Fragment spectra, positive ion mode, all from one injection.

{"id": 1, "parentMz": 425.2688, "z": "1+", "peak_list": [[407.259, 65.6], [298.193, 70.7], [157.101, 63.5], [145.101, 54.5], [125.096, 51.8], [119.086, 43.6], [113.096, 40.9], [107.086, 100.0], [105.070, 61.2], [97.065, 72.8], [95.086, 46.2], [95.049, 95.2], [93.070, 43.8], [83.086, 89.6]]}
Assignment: Composition C27H37O4+; not identified further. Estimated probability 0.94. RT = 5.2 min.
Fragment ions: 407.259 C27H35O3+ | 298.193 C20H26O2+• | 157.101 C12H13+ | 145.101 C11H13+ | 125.096 C8H13O+ | 119.086 C9H11+ | 113.096 C7H13O+ | 107.086 C8H11+ | 105.070 C8H9+ | 97.065 C6H9O+ | 95.086 C7H11+ | 95.049 C6H7O+ | 93.070 C7H9+ | 83.086 C6H11+

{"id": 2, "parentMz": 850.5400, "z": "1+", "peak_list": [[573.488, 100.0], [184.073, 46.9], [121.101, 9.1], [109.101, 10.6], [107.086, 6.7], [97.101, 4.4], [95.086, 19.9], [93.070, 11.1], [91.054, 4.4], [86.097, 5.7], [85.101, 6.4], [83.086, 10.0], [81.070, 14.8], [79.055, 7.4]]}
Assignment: Composition C43H81NO13P+; not identified further. Estimated probability 0.99. RT = 5.2 min.
Fragment ions: 573.488 C37H65O4+ | 184.073 C5H15NO4P+ | 121.101 C9H13+ | 109.101 C8H13+ | 107.086 C8H11+ | 97.101 C7H13+ | 95.086 C7H11+ | 93.070 C7H9+ | 91.054 C7H7+ | 85.101 C6H13+ | 83.086 C6H11+ | 81.070 C6H9+ | 79.055 C6H7+

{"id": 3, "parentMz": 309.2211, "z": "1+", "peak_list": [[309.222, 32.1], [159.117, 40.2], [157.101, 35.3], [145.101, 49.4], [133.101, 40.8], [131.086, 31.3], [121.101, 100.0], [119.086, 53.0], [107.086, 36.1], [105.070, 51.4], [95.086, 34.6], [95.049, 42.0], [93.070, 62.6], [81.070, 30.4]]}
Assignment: Composition C22H29O+; not identified further. Estimated probability 0.97. RT = 5.2 min.
Fragment ions: 309.222 C22H29O+ (precursor) | 159.117 C12H15+ | 157.101 C12H13+ | 145.101 C11H13+ | 133.101 C10H13+ | 131.086 C10H11+ | 121.101 C9H13+ | 119.086 C9H11+ | 107.086 C8H11+ | 105.070 C8H9+ | 95.086 C7H11+ | 95.049 C6H7O+ | 93.070 C7H9+ | 81.070 C6H9+

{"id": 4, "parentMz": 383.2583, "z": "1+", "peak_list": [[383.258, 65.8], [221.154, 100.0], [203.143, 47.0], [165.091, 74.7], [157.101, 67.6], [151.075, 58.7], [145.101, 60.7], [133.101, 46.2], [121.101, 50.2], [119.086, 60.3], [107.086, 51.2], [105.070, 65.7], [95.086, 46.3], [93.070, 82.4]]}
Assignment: Composition C25H35O3+; not identified further. Estimated probability 1.00. RT = 5.3 min.
Fragment ions: 383.258 C25H35O3+ (precursor) | 221.154 C14H21O2+ | 203.143 C14H19O+ | 165.091 C10H13O2+ | 157.101 C12H13+ | 151.075 C9H11O2+ | 145.101 C11H13+ | 133.101 C10H13+ | 121.101 C9H13+ | 119.086 C9H11+ | 107.086 C8H11+ | 105.070 C8H9+ | 95.086 C7H11+ | 93.070 C7H9+

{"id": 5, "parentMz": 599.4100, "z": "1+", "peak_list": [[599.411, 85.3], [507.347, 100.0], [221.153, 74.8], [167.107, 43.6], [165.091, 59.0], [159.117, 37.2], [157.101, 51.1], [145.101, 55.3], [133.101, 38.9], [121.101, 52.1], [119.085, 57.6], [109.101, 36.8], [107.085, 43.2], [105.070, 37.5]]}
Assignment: Composition C40H55O4+; not identified further. Estimated probability 0.99. RT = 5.3 min.
Fragment ions: 599.411 C40H55O4+ (precursor) | 507.347 C33H47O4+ | 221.153 C14H21O2+ | 167.107 C10H15O2+ | 165.091 C10H13O2+ | 159.117 C12H15+ | 157.101 C12H13+ | 145.101 C11H13+ | 133.101 C10H13+ | 121.101 C9H13+ | 119.085 C9H11+ | 109.101 C8H13+ | 107.085 C8H11+ | 105.070 C8H9+

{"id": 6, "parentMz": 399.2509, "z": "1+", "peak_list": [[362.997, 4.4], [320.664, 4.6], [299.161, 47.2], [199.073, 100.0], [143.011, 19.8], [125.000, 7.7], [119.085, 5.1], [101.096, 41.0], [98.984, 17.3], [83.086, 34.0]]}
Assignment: Putatively Tri(butoxyethyl)phosphate (C18H39O7P, [M+H]+): CCCCOCCOP(=O)(OCCOCCCC)OCCOCCCC. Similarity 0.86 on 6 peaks. RT = 5.3 min.
Fragment ions: 299.161 C12H28O6P+ | 199.073 C6H16O5P+ | 143.011 C2H8O5P+ | 125.000 C2H6O4P+ | 101.096 C6H13O+ | 98.984 H4O4P+ | 83.086 C6H11+

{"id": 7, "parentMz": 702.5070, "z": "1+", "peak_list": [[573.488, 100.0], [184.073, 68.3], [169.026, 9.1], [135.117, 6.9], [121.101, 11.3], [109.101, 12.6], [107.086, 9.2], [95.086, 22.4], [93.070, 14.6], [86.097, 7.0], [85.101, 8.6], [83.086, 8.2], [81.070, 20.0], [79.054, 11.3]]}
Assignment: Composition C38H73NO8P+; not identified further. Likely class: Glycerophospholipids. Estimated probability 0.98. RT = 5.3 min.
Fragment ions: 573.488 C37H65O4+ | 184.073 C5H15NO4P+ | 169.026 C4H10O5P+ | 135.117 C10H15+ | 121.101 C9H13+ | 109.101 C8H13+ | 107.086 C8H11+ | 95.086 C7H11+ | 93.070 C7H9+ | 86.097 C5H12N+ | 85.101 C6H13+ | 83.086 C6H11+ | 81.070 C6H9+ | 79.054 C6H7+

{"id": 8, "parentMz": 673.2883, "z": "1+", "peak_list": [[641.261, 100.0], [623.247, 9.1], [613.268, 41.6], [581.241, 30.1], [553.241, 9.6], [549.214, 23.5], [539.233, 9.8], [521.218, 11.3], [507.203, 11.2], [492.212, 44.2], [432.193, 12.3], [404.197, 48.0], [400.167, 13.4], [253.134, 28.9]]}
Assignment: Ion C36H41N4O9+, likely [M+H]+ of C36H40N4O9; structure open. Estimated probability 0.99. RT = 5.3 min.
Fragment ions: 641.261 C35H37N4O8+ | 613.268 C34H37N4O7+ | 581.241 C33H33N4O6+ | 549.214 C31H33O9+ | 492.212 C27H30N3O6+ | 432.193 C25H26N3O4+ | 404.197 C24H26N3O3+ | 400.167 C24H22N3O3+ | 253.134 C16H17N2O+

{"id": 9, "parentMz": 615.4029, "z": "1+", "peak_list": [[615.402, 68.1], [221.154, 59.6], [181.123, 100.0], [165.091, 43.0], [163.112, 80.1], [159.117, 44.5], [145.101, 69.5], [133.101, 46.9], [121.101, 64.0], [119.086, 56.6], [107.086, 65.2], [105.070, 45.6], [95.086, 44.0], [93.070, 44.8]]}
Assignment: Ion formula probably C40H55O5+. This ion alone may not settle the call. Estimated probability 0.60. RT = 5.4 min.
Fragment ions: 615.402 C40H55O5+ (precursor) | 221.154 C14H21O2+ | 181.123 C11H17O2+ | 165.091 C10H13O2+ | 163.112 C11H15O+ | 159.117 C12H15+ | 145.101 C11H13+ | 133.101 C10H13+ | 121.101 C9H13+ | 119.086 C9H11+ | 107.086 C8H11+ | 105.070 C8H9+ | 95.086 C7H11+ | 93.070 C7H9+

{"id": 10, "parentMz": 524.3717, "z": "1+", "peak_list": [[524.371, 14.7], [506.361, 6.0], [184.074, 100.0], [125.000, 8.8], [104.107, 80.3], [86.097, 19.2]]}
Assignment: Level 3: LPC 18:0 | C26H54NO7P | [M+H]+. The spectrum gives chain length, not branching or attachment site. RT = 5.4 min.
Fragment ions: 524.371 C26H55NO7P+ (precursor) | 506.361 C26H53NO6P+ | 184.074 C5H15NO4P+ | 125.000 C2H6O4P+ | 104.107 C5H14NO+ | 86.097 C5H12N+

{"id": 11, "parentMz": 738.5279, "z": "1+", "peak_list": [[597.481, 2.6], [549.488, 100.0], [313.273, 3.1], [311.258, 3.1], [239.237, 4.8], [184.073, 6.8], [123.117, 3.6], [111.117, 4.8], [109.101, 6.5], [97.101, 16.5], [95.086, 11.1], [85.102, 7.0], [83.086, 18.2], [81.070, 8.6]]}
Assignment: Fragments are those of a phosphatidylglycerol (or its isomer BMP). Mass fits PG 32:1, C38H73O10P, as [M+NH4]+. Only the total of carbons and double bonds is known. RT = 5.4 min.
Fragment ions: 549.488 C35H65O4+ | 239.237 C16H31O+ | 111.117 C8H15+ | 109.101 C8H13+ | 97.101 C7H13+ | 95.086 C7H11+ | 85.102 C6H13+ | 83.086 C6H11+ | 81.070 C6H9+

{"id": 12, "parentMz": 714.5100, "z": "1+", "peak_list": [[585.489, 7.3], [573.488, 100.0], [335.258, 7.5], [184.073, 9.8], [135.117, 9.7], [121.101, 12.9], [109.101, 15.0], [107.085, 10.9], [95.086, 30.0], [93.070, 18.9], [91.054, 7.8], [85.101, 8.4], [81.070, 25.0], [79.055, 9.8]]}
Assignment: Composition C39H73NO8P+; not identified further. Likely class: Glycerophospholipids. Estimated probability 1.00. RT = 5.4 min.
Fragment ions: 585.489 C38H65O4+ | 573.488 C37H65O4+ | 335.258 C21H35O3+ | 184.073 C5H15NO4P+ | 135.117 C10H15+ | 121.101 C9H13+ | 109.101 C8H13+ | 107.085 C8H11+ | 95.086 C7H11+ | 93.070 C7H9+ | 91.054 C7H7+ | 85.101 C6H13+ | 81.070 C6H9+ | 79.055 C6H7+

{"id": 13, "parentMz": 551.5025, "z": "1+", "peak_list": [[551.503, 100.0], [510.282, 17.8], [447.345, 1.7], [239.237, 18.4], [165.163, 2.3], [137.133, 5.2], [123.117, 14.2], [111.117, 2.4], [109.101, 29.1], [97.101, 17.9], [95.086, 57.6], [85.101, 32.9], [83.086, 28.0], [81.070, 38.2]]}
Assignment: Composition C35H67O4+; not identified further. Likely class: Glycerolipids. Estimated probability 1.00. RT = 5.5 min.
Fragment ions: 551.503 C35H67O4+ (precursor) | 239.237 C16H31O+ | 165.163 C12H21+ | 137.133 C10H17+ | 123.117 C9H15+ | 111.117 C8H15+ | 109.101 C8H13+ | 97.101 C7H13+ | 95.086 C7H11+ | 85.101 C6H13+ | 83.086 C6H11+ | 81.070 C6H9+

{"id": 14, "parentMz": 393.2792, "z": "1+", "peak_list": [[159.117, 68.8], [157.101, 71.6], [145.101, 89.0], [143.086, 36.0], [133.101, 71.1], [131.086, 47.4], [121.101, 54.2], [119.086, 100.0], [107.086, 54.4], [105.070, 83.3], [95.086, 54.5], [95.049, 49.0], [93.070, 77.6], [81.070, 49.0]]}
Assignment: Ion C27H37O2+, likely [M+H]+ of C27H36O2; structure open. Likely class: Prenol lipids. Estimated probability 0.75. RT = 5.5 min.
Chance of each structure for C27H36O2 [M+H]+: 3-hydroxy-10'-apo-alpha-carotenal, CC(C=CC=O)=CC=CC=C(C)C=CC=C(C)C=CC1C(C)=CC(O)CC1(C)C 0.37 | other 0.63
Fragment ions: 159.117 C12H15+ | 157.101 C12H13+ | 145.101 C11H13+ | 143.086 C11H11+ | 133.101 C10H13+ | 131.086 C10H11+ | 121.101 C9H13+ | 119.086 C9H11+ | 107.086 C8H11+ | 105.070 C8H9+ | 95.086 C7H11+ | 95.049 C6H7O+ | 93.070 C7H9+ | 81.070 C6H9+

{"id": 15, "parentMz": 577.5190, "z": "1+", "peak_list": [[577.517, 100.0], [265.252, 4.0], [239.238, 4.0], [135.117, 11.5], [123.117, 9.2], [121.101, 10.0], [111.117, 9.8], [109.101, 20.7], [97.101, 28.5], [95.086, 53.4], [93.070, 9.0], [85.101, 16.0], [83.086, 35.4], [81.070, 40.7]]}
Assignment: Composition C37H69O4+; not identified further. Estimated probability 1.00. RT = 5.5 min.
Fragment ions: 577.517 C37H69O4+ (precursor) | 265.252 C18H33O+ | 239.238 C16H31O+ | 135.117 C10H15+ | 123.117 C9H15+ | 121.101 C9H13+ | 111.117 C8H15+ | 109.101 C8H13+ | 97.101 C7H13+ | 95.086 C7H11+ | 93.070 C7H9+ | 85.101 C6H13+ | 83.086 C6H11+ | 81.070 C6H9+

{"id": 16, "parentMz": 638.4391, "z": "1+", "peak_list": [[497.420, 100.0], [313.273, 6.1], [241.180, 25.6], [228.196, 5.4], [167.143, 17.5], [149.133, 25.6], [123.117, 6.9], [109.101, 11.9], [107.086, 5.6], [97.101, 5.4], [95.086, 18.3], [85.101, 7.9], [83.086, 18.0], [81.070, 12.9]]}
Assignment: Composition C32H65NO9P+; not identified further. Estimated probability 1.00. RT = 5.5 min.
Fragment ions: 497.420 C30H57O5+ | 313.273 C19H37O3+ | 241.180 C14H25O3+ | 228.196 C13H26NO2+ | 167.143 C11H19O+ | 149.133 C11H17+ | 123.117 C9H15+ | 109.101 C8H13+ | 107.086 C8H11+ | 97.101 C7H13+ | 95.086 C7H11+ | 85.101 C6H13+ | 83.086 C6H11+ | 81.070 C6H9+

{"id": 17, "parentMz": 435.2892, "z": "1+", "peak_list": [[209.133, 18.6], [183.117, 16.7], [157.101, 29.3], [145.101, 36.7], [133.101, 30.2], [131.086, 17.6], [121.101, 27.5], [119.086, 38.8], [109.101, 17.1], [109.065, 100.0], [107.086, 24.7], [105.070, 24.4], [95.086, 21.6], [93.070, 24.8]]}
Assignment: Composition C29H39O3+; not identified further. Estimated probability 0.98. RT = 5.6 min.
Fragment ions: 209.133 C16H17+ | 183.117 C14H15+ | 157.101 C12H13+ | 145.101 C11H13+ | 133.101 C10H13+ | 131.086 C10H11+ | 121.101 C9H13+ | 119.086 C9H11+ | 109.101 C8H13+ | 109.065 C7H9O+ | 107.086 C8H11+ | 105.070 C8H9+ | 95.086 C7H11+ | 93.070 C7H9+

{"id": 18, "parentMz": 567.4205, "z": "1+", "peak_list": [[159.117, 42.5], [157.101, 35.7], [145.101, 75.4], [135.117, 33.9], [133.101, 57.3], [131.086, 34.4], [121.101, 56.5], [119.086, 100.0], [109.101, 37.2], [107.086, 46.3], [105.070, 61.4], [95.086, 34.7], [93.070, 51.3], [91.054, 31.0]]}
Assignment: Composition C40H55O2+; not identified further. Likely class: Prenol lipids. Estimated probability 1.00. RT = 5.6 min.
Fragment ions: 159.117 C12H15+ | 157.101 C12H13+ | 145.101 C11H13+ | 135.117 C10H15+ | 133.101 C10H13+ | 131.086 C10H11+ | 121.101 C9H13+ | 119.086 C9H11+ | 109.101 C8H13+ | 107.086 C8H11+ | 105.070 C8H9+ | 95.086 C7H11+ | 93.070 C7H9+ | 91.054 C7H7+

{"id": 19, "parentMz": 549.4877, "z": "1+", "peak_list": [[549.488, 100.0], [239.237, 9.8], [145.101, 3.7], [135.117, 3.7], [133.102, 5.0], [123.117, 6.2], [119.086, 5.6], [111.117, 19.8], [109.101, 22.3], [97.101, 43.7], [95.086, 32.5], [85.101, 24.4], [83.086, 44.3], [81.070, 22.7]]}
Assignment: Composition C35H65O4+; not identified further. Estimated probability 0.99. RT = 5.6 min.
Fragment ions: 549.488 C35H65O4+ (precursor) | 239.237 C16H31O+ | 145.101 C11H13+ | 135.117 C10H15+ | 133.102 C10H13+ | 123.117 C9H15+ | 119.086 C9H11+ | 111.117 C8H15+ | 109.101 C8H13+ | 97.101 C7H13+ | 95.086 C7H11+ | 85.101 C6H13+ | 83.086 C6H11+ | 81.070 C6H9+

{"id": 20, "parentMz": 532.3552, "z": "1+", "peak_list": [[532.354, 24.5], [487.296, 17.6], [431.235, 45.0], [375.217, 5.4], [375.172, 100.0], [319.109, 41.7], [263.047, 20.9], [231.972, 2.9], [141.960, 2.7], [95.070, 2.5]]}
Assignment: No annotation. RT = 5.7 min

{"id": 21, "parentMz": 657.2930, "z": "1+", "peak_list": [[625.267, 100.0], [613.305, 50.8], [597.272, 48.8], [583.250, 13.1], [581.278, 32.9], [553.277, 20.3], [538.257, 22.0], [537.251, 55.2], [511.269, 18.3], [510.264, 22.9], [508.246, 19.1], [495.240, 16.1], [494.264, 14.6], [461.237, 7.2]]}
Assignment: Ion C36H41N4O8+, likely [M+H]+ of C36H40N4O8; structure open. Estimated probability 0.93. RT = 5.8 min.
Fragment ions: 625.267 C35H37N4O7+ | 613.305 C35H41N4O6+ | 597.272 C34H37N4O6+ | 581.278 C34H37N4O5+ | 510.264 C33H36NO4+ | 495.240 C30H31N4O3+ | 494.264 C28H36N3O5+

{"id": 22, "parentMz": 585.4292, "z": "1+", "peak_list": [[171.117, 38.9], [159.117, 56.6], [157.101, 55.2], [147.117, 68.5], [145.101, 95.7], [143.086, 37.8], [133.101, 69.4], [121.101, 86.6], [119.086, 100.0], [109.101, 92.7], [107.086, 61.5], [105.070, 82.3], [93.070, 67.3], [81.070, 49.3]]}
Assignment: Putatively Antheraxanthin (C40H56O3, [M+H]+): CC(C=CC=C(C)C=CC1=C(C)CC(O)CC1(C)C)=CC=CC=C(C)C=CC=C(C)C=CC12OC1(C)CC(O)CC2(C)C. RT = 5.8 min.
Fragment ions: 171.117 C13H15+ | 159.117 C12H15+ | 157.101 C12H13+ | 147.117 C11H15+ | 145.101 C11H13+ | 143.086 C11H11+ | 133.101 C10H13+ | 121.101 C9H13+ | 119.086 C9H11+ | 109.101 C8H13+ | 107.086 C8H11+ | 105.070 C8H9+ | 93.070 C7H9+

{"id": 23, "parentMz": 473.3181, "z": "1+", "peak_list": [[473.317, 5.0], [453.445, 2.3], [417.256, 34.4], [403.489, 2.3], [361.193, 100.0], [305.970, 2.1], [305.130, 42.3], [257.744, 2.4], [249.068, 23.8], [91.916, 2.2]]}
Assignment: Ion C29H46O3P+, likely [M+H]+ of C29H45O3P; structure open. Likely class: Benzene and substituted derivatives. Estimated probability 0.92. RT = 6.0 min.
Chance of each structure for C29H45O3P [M+H]+: CC(C)(C)c1ccc(OP(C)(=O)Oc2ccc(C(C)(C)C)cc2C(C)(C)C)c(C(C)(C)C)c1 0.25 | bis(2,4-ditert-butylphenyl) methyl phosphite, COP(Oc1ccc(C(C)(C)C)cc1C(C)(C)C)Oc1ccc(C(C)(C)C)cc1C(C)(C)C 0.14 | Cc1cc(C(C)(C)C)c(OP(O)Oc2ccc(C(C)(C)C)cc2C(C)(C)C)c(C(C)(C)C)c1 0.11 | other 0.50
Fragment ions: 473.317 C29H46O3P+ (precursor) | 417.256 C25H38O3P+ | 361.193 C21H30O3P+ | 305.130 C17H22O3P+ | 249.068 C13H14O3P+

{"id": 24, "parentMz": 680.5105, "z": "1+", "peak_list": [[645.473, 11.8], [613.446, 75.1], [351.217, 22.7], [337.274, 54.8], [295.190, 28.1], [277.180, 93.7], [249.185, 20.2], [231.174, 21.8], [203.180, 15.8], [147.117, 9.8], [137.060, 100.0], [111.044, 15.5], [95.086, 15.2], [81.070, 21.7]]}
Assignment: Ion C39H70NO8+, likely [M+NH4]+ of C39H66O8; structure open. Estimated probability 0.96. RT = 6.0 min.
Fragment ions: 645.473 C39H65O7+ | 613.446 C38H61O6+ | 351.217 C20H31O5+ | 337.274 C21H37O3+ | 295.190 C17H27O4+ | 277.180 C17H25O3+ | 249.185 C16H25O2+ | 231.174 C16H23O+ | 203.180 C15H23+ | 147.117 C11H15+ | 137.060 C8H9O2+ | 111.044 C6H7O2+ | 95.086 C7H11+ | 81.070 C6H9+

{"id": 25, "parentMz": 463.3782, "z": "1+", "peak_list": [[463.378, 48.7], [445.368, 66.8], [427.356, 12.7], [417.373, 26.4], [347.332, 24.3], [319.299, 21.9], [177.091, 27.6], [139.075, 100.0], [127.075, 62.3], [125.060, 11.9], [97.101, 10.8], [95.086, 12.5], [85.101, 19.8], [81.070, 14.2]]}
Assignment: Composition C29H51O4+; not identified further. Estimated probability 0.99. RT = 6.0 min.
Fragment ions: 463.378 C29H51O4+ (precursor) | 445.368 C29H49O3+ | 427.356 C29H47O2+ | 417.373 C28H49O2+ | 347.332 C24H43O+ | 319.299 C22H39O+ | 177.091 C11H13O2+ | 139.075 C8H11O2+ | 127.075 C7H11O2+ | 125.060 C7H9O2+ | 97.101 C7H13+ | 95.086 C7H11+ | 85.101 C6H13+ | 81.070 C6H9+

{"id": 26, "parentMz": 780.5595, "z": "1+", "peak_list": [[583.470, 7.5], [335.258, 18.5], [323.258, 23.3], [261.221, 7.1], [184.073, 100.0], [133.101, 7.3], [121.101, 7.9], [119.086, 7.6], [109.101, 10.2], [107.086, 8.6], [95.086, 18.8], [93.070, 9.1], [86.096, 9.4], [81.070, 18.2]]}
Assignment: Head-group and chain ions give monogalactosyldiacylglycerol: MGDG 17:2_18:3, C44H74O10, [M+NH4]+. Double-bond positions are not determined. RT = 6.2 min.
Fragment ions: 583.470 C38H63O4+ | 335.258 C21H35O3+ | 323.258 C20H35O3+ | 261.221 C18H29O+ | 133.101 C10H13+ | 121.101 C9H13+ | 119.086 C9H11+ | 109.101 C8H13+ | 107.086 C8H11+ | 95.086 C7H11+ | 93.070 C7H9+ | 81.070 C6H9+

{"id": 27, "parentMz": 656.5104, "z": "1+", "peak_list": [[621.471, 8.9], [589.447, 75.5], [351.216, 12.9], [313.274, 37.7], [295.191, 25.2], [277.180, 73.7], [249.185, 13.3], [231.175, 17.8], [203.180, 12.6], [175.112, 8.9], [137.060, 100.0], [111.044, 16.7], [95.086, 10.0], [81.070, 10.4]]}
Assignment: Ion C37H70NO8+, likely [M+NH4]+ of C37H66O8; structure open. Estimated probability 0.99. RT = 6.2 min.
Fragment ions: 621.471 C37H65O7+ | 589.447 C36H61O6+ | 351.216 C20H31O5+ | 313.274 C19H37O3+ | 295.191 C17H27O4+ | 277.180 C17H25O3+ | 249.185 C16H25O2+ | 231.175 C16H23O+ | 203.180 C15H23+ | 175.112 C12H15O+ | 137.060 C8H9O2+ | 111.044 C6H7O2+ | 95.086 C7H11+ | 81.070 C6H9+

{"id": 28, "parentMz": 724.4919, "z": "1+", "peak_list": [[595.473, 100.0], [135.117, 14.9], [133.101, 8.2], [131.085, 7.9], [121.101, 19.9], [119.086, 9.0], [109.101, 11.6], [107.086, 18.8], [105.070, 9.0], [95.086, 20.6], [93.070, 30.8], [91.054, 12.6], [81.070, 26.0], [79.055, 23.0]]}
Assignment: Composition C38H72NNaO8P+; not identified further. This ion alone may not settle the call. Estimated probability 0.93. RT = 6.2 min.
Fragment ions: 135.117 C10H15+ | 133.101 C10H13+ | 131.085 C10H11+ | 121.101 C9H13+ | 119.086 C9H11+ | 109.101 C8H13+ | 107.086 C8H11+ | 105.070 C8H9+ | 95.086 C7H11+ | 93.070 C7H9+ | 91.054 C7H7+ | 81.070 C6H9+ | 79.055 C6H7+

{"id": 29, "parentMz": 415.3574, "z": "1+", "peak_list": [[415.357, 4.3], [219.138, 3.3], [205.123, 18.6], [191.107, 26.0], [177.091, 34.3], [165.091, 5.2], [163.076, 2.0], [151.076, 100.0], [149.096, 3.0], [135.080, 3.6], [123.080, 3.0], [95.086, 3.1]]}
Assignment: Ion formula probably C28H47O2+. Estimated probability 0.87. RT = 6.4 min.
Fragment ions: 415.357 C28H47O2+ (precursor) | 205.123 C13H17O2+ | 191.107 C12H15O2+ | 177.091 C11H13O2+ | 165.091 C10H13O2+ | 151.076 C9H11O2+

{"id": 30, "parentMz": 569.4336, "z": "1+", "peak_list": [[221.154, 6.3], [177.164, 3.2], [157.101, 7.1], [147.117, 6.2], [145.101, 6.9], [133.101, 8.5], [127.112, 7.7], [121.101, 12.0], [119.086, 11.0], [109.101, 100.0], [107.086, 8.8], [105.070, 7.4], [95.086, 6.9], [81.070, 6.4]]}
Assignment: Composition C40H57O2+; not identified further. Estimated probability 1.00. RT = 6.5 min.
Fragment ions: 221.154 C14H21O2+ | 157.101 C12H13+ | 147.117 C11H15+ | 145.101 C11H13+ | 133.101 C10H13+ | 127.112 C8H15O+ | 121.101 C9H13+ | 119.086 C9H11+ | 109.101 C8H13+ | 107.086 C8H11+ | 105.070 C8H9+ | 95.086 C7H11+ | 81.070 C6H9+

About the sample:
Organism or sample type: Cucumis melo (melon)
MS platform: Q Exactive
This injection: treatment: co-inoculation Pseudomonas chlororaphis 1606 + Bacillus subtilis triple mutant; material: leaves; time: 5 days
Title: bacterized leaves
Keywords: Leaves changes after bacterization
